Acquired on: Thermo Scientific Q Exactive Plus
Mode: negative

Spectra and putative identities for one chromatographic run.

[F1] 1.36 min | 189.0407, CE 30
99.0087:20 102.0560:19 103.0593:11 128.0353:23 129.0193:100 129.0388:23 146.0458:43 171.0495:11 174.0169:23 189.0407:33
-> The ion is C7H9O6-.

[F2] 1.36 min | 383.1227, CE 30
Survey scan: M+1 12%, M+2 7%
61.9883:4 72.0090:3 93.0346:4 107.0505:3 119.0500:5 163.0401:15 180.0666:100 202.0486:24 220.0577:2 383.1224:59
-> The ion is C18H20N2NaO6-. This ion alone may not settle the call.

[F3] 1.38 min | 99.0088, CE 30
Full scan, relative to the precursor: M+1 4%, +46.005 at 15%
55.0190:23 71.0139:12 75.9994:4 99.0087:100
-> The ion is C4H3O3-. Possibly formed in the source.

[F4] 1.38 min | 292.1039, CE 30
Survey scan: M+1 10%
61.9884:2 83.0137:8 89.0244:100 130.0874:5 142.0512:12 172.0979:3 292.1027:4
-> Likely formula C11H19NO8 ([M-H]-, ion C11H18NO8-). Class: Organooxygen compounds.
Candidates for C11H19NO8 [M-H]-, with the chance of each: N-Acetylmuramic acid, CC(=O)NC(C=O)C(OC(C)C(=O)O)C(O)C(O)CO 0.75; CC(=O)OC1OC(CO)C(O)C(OC(C)C(=O)O)C1N 0.03; none of these 0.22

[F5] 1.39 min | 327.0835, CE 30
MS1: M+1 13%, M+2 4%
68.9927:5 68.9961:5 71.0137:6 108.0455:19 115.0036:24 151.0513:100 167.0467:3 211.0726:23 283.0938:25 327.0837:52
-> Tentative composition C13H15N2O8-.

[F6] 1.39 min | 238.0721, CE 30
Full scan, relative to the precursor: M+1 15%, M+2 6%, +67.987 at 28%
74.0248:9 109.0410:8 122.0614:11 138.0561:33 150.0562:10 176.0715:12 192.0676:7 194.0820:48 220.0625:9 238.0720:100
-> The ion is C11H12NO5-.

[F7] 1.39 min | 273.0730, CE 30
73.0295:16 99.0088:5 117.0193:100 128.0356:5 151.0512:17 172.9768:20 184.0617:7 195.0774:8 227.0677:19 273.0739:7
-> The ion is C10H13N2O7-.

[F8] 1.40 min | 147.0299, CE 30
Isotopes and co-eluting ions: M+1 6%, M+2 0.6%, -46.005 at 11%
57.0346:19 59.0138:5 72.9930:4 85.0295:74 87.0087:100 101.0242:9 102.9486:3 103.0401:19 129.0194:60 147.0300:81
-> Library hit: Citramalic acid; C5H8O5; [M-H]-; CC(O)(CC(=O)O)C(=O)O. Isomers are not excluded.

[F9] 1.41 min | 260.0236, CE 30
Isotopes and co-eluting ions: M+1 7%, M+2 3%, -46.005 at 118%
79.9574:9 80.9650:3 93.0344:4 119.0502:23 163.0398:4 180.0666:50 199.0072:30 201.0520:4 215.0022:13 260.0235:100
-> The ion is C9H10NO6S-.

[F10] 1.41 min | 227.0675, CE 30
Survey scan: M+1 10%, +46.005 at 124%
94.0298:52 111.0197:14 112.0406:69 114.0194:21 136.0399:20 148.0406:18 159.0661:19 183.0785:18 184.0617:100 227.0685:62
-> The ion is C9H11N2O5-. Class: Pyrimidine nucleosides.

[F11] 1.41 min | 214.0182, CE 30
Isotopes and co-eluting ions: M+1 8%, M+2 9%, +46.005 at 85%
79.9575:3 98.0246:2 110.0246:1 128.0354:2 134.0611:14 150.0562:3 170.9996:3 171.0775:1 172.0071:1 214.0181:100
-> Likely formula C8H9NO4S ([M-H]-, ion C8H8NO4S-).
Candidates for C8H9NO4S [M-H]-, with the chance of each: 4-acetamidobenzenesulfonic acid, CC(=O)Nc1ccc(S(=O)(=O)O)cc1 0.46; 5-acetyl-2-aminobenzenesulfonic acid, CC(=O)c1ccc(N)c(S(=O)(=O)O)c1 0.10; (4-acetylphenyl)sulfamic acid, CC(=O)c1ccc(NS(=O)(=O)O)cc1 0.07; 3-acetyl-4-aminobenzenesulfonic acid, CC(=O)c1cc(S(=O)(=O)O)ccc1N 0.04; 4-acetyl-2-aminobenzenesulfonic acid, CC(=O)c1ccc(S(=O)(=O)O)c(N)c1 0.04; none of these 0.29

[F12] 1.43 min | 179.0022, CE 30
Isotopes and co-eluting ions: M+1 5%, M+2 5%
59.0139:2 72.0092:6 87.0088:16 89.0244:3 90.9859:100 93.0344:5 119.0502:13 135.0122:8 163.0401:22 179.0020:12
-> Likely formula C5H8O5S ([M-H]-, ion C5H7O5S-).
Candidates for C5H8O5S [M-H]-, with the chance of each: 3-(carboxymethylsulfanyl)-2-hydroxypropanoic acid, O=C(O)CSCC(O)C(=O)O 0.44; O=C(O)CSC(CO)C(=O)O (in silico) 0.04; S-(2-hydroxyacetyl) 2,3-dihydroxypropanethioate, O=C(CO)SC(=O)C(O)CO 0.03; none of these 0.49

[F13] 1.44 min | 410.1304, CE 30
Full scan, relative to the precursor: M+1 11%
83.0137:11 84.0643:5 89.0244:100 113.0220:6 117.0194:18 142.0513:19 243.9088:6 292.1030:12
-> Tentative composition C15H24NO12-.

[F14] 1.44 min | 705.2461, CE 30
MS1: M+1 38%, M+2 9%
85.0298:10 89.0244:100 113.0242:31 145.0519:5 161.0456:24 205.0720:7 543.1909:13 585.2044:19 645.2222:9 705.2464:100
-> Likely formula C27H46O21 ([M-H]-, ion C27H45O21-).

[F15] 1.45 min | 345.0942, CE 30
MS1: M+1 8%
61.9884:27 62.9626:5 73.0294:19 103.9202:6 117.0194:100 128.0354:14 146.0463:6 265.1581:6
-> Tentative composition C13H17N2O9-. This ion alone may not settle the call.

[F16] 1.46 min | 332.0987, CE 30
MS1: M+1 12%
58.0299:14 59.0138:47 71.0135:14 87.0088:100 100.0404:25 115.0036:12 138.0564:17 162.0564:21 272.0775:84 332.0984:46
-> The ion is C13H18NO9-. Class: Carboxylic acids and derivatives.

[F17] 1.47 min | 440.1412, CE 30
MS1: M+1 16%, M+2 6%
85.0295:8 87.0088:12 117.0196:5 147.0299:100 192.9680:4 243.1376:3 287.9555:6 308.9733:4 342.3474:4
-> Tentative composition C16H26NO13-.

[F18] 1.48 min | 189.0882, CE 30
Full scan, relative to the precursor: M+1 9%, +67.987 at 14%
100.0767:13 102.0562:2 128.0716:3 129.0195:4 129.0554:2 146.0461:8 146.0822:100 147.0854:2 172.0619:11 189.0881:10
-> Likely formula C7H14N2O4 ([M-H]-, ion C7H13N2O4-).

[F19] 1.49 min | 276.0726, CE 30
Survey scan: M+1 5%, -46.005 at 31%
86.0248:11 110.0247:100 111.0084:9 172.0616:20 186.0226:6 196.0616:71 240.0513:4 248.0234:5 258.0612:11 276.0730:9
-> Tentative composition C10H14NO8-. Class: Carboxylic acids and derivatives.

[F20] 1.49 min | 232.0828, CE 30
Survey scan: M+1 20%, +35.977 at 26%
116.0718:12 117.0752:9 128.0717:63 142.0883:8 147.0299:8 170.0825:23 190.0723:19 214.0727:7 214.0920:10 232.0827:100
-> The ion is C9H14NO6-.

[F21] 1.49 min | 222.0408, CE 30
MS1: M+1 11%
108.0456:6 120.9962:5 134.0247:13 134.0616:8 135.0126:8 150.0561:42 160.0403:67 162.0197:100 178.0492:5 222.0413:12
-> The ion is C10H8NO5-.

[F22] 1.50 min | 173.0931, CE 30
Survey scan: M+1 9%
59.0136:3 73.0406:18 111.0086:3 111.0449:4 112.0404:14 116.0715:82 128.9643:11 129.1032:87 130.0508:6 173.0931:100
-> Neutral formula C7H14N2O3 ([M-H]-); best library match Gly-Val, SMILES CC(C)C(NC(=O)CN)C(=O)O.

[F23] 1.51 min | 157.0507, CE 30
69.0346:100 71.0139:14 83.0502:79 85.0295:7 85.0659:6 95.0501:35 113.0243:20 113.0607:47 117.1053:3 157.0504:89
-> Likely formula C7H10O4 ([M-H]-, ion C7H9O4-).

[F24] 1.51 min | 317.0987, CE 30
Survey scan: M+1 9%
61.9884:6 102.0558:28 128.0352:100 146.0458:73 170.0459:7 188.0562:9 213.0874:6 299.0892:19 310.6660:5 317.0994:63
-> Likely formula C12H18N2O8 ([M-H]-, ion C12H17N2O8-). Class: Carboxylic acids and derivatives.
Candidates for C12H18N2O8 [M-H]-, with the chance of each: CC(=O)NC(CCC(=O)NC(CCC(=O)O)C(=O)O)C(=O)O (in silico) 0.14; CC(=O)NC(CCC(=O)O)C(=O)NC(CCC(=O)O)C(=O)O 0.09; none of these 0.77

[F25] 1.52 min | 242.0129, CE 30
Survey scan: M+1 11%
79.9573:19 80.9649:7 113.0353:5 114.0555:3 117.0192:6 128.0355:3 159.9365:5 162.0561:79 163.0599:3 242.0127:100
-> Likely formula C9H9NO5S ([M-H]-, ion C9H8NO5S-).

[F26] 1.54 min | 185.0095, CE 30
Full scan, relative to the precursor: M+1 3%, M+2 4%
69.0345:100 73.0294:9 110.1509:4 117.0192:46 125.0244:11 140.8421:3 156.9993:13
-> Likely formula C7H6O6 ([M-H]-, ion C7H5O6-).
Candidates for C7H6O6 [M-H]-, with the chance of each: 3-Fumarylpyruvic acid, O=C(O)C=CC(=O)CC(=O)C(=O)O 0.22; 2-hydroxy-3-(3-oxoprop-1-enyl)but-2-enedioic acid, O=CC=CC(C(=O)O)=C(O)C(=O)O 0.05; 3-Carboxy-cis,cis-muconic acid, O=C(O)C=CC(=CC(=O)O)C(=O)O 0.04; 1,5-dioxonane-2,4,6,9-tetrone, O=C1CCC(=O)OC(=O)CC(=O)O1 0.04; none of these 0.65

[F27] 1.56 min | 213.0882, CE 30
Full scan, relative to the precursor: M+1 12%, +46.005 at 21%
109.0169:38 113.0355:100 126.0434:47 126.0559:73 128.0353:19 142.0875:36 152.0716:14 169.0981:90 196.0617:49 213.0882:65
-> The ion is C9H13N2O4-.

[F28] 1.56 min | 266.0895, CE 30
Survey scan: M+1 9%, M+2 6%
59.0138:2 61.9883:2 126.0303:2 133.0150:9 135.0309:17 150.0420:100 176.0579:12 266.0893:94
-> The ion is C10H12N5O4-. Class: Purine nucleosides.

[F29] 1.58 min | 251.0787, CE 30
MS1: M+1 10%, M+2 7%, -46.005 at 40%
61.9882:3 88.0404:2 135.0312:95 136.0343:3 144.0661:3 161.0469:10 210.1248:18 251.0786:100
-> The ion is C10H11N4O4-.

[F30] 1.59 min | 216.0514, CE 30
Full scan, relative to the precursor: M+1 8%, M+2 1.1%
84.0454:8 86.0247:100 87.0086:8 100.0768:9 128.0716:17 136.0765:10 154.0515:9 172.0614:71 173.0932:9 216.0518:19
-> Likely formula C8H11NO6 ([M-H]-, ion C8H10NO6-). Class: Carboxylic acids and derivatives.
Candidates for C8H11NO6 [M-H]-, with the chance of each: 2-(2-oxopropanoylamino)pentanedioic acid, CC(=O)C(=O)NC(CCC(=O)O)C(=O)O 0.34; O=C(O)CCCNC(=O)C(=O)CC(=O)O (in silico) 0.13; none of these 0.53

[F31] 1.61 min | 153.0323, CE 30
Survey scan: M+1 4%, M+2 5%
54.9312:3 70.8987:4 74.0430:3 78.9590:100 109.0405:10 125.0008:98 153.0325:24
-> Likely formula C4H11O4P ([M-H]-, ion C4H10O4P-).
Candidates for C4H11O4P [M-H]-, with the chance of each: Diethyl hydrogen phosphate, CCOP(=O)(O)OCC 0.19; none of these 0.81

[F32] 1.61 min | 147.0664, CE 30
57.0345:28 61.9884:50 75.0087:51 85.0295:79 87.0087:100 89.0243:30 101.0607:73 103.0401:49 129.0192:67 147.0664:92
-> The ion is C6H11O4-.

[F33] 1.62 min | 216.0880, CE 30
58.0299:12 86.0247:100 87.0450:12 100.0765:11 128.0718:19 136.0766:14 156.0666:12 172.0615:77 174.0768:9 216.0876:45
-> The ion is C9H14NO5-.

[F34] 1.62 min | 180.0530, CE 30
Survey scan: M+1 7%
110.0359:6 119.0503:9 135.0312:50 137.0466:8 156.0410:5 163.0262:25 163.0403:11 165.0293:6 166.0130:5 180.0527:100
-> Likely formula C6H7N5O2 ([M-H]-, ion C6H6N5O2-). Class: Imidazopyrimidines.
Candidates for C6H7N5O2 [M-H]-, with the chance of each: 2-imino-7-methyl-3H-purine-6,8-diol, Cn1c(=O)[nH]c2[nH]c(N)nc(=O)c21 0.22; 2-amino-9-methyl-1,7-dihydropurine-6,8-dione, Cn1c(=O)[nH]c2c(=O)[nH]c(N)nc21 0.19; 2-amino-3-methyl-7,9-dihydropurine-6,8-dione, Cn1c(N)nc(=O)c2[nH]c(=O)[nH]c21 0.08; Cn1c(=O)[nH]c2c(N)[nH]c(=O)nc21 0.08; 2-amino-4a,5,7,8-tetrahydropteridine-4,6-dione, NC1=NC(=O)C2NC(=O)CNC2=N1 0.04; none of these 0.39

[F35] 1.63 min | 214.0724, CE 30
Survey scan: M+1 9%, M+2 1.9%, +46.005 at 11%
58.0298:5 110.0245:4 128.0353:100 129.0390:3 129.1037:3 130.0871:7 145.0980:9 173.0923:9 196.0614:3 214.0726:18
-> Likely formula C9H13NO5 ([M-H]-, ion C9H12NO5-).

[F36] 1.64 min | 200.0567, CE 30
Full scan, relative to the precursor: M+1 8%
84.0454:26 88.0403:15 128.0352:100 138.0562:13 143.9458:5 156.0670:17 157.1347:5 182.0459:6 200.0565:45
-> The ion is C8H10NO5-. Possibly formed in the source.

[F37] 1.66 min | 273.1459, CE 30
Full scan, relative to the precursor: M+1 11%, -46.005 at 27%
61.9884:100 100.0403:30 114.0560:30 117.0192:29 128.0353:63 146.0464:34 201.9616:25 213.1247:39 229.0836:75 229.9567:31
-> The ion is C12H21N2O5-. Class: Carboxylic acids and derivatives.

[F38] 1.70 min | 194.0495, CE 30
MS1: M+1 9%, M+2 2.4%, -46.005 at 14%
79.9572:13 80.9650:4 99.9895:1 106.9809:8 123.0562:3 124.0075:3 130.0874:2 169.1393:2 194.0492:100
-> The ion is C6H12NO4S-.
